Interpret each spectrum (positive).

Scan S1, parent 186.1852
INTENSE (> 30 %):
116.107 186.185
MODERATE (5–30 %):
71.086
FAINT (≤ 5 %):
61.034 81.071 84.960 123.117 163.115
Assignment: Likely formula C11H23NO ([M+H]+, ion C11H24NO+). Elutes at 401 s.
Peaks:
m/z 186.185 precursor
m/z 123.117 C9H15+ (C2H9NO lost)
m/z 116.107 C6H14NO+ (C5H10 lost)
m/z 81.071 C6H9+
m/z 71.086 C5H11+
Possible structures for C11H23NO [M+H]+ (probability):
0.12 CCC(C)CNC(=O)C(C)C(C)C (in silico)
0.08 N-[(2S)-2-methylbutyl]hexanamide, CCCCCC(=O)NCC(C)CC
0.08 3-methyl-N-(2-methylbutyl)pentanamide, CCC(C)CNC(=O)CC(C)CC
0.07 N-pentylhexanamide, CCCCCNC(=O)CCCCC
0.65 something else

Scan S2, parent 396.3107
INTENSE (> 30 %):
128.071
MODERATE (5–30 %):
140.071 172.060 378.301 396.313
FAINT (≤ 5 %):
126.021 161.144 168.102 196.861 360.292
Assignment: Composition C23H42NO4+; not identified further. Elutes at 418 s.
Peaks:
m/z 396.313 precursor
m/z 378.301 C23H40NO3+ (H2O lost)
m/z 172.060 C7H10NO4+
m/z 140.071 C7H10NO2+
m/z 128.071 C6H10NO2+

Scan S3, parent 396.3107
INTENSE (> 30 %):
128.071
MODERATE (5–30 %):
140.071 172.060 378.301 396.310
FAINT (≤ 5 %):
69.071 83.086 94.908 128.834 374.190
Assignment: Composition C23H42NO4+; not identified further. Elutes at 439 s.
Peaks:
m/z 396.310 precursor
m/z 378.301 C23H40NO3+ (H2O lost)
m/z 172.060 C7H10NO4+
m/z 140.071 C7H10NO2+
m/z 128.071 C6H10NO2+

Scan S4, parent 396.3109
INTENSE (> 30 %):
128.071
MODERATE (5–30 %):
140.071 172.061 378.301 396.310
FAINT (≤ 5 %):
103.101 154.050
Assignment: Composition C23H42NO4+; not identified further. Elutes at 459 s.
Peaks:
m/z 396.310 precursor
m/z 378.301 C23H40NO3+ (H2O lost)
m/z 172.061 C7H10NO4+
m/z 154.050 C7H8NO3+
m/z 140.071 C7H10NO2+
m/z 128.071 C6H10NO2+

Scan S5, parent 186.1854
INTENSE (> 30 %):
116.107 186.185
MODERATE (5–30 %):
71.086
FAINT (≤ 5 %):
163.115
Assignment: Likely formula C11H23NO ([M+H]+, ion C11H24NO+). Elutes at 463 s.
Peaks:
m/z 186.185 precursor
m/z 116.107 C6H14NO+ (C5H10 lost)
m/z 71.086 C5H11+
Possible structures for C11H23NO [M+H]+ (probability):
0.14 CCC(C)CNC(=O)C(C)C(C)C (in silico)
0.04 3-methyl-N-(2-methylbutyl)pentanamide, CCC(C)CNC(=O)CC(C)CC
0.03 2,3-dimethyl-N-(3-methylbutyl)butanamide, CC(C)CCNC(=O)C(C)C(C)C
0.79 something else

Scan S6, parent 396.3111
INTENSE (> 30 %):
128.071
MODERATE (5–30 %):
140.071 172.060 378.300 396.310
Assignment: Composition C23H42NO4+; not identified further. Elutes at 482 s.
Peaks:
m/z 396.310 precursor
m/z 378.300 C23H40NO3+ (H2O lost)
m/z 172.060 C7H10NO4+
m/z 140.071 C7H10NO2+
m/z 128.071 C6H10NO2+

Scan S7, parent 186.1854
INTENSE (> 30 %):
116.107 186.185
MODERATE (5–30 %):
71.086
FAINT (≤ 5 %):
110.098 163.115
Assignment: Likely formula C11H23NO ([M+H]+, ion C11H24NO+). Elutes at 491 s.
Peaks:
m/z 186.185 precursor
m/z 116.107 C6H14NO+ (C5H10 lost)
m/z 71.086 C5H11+
Possible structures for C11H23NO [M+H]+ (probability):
0.14 CCC(C)CNC(=O)C(C)C(C)C (in silico)
0.04 3-methyl-N-(2-methylbutyl)pentanamide, CCC(C)CNC(=O)CC(C)CC
0.03 2,3-dimethyl-N-(3-methylbutyl)butanamide, CC(C)CCNC(=O)C(C)C(C)C
0.79 something else

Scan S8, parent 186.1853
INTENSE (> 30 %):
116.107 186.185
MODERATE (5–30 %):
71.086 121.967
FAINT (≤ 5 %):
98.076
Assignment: Likely formula C11H23NO ([M+H]+, ion C11H24NO+). Elutes at 654 s.
Peaks:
m/z 186.185 precursor
m/z 116.107 C6H14NO+ (C5H10 lost)
m/z 71.086 C5H11+

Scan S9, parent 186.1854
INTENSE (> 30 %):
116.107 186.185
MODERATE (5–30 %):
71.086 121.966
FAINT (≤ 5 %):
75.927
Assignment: Likely formula C11H23NO ([M+H]+, ion C11H24NO+). Elutes at 678 s.
Peaks:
m/z 186.185 precursor
m/z 116.107 C6H14NO+ (C5H10 lost)
m/z 71.086 C5H11+

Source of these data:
Mass spectrometer: Q Exactive
Dose: 10 ug/ml
Data set: samples run for paper
Keywords: negative mode
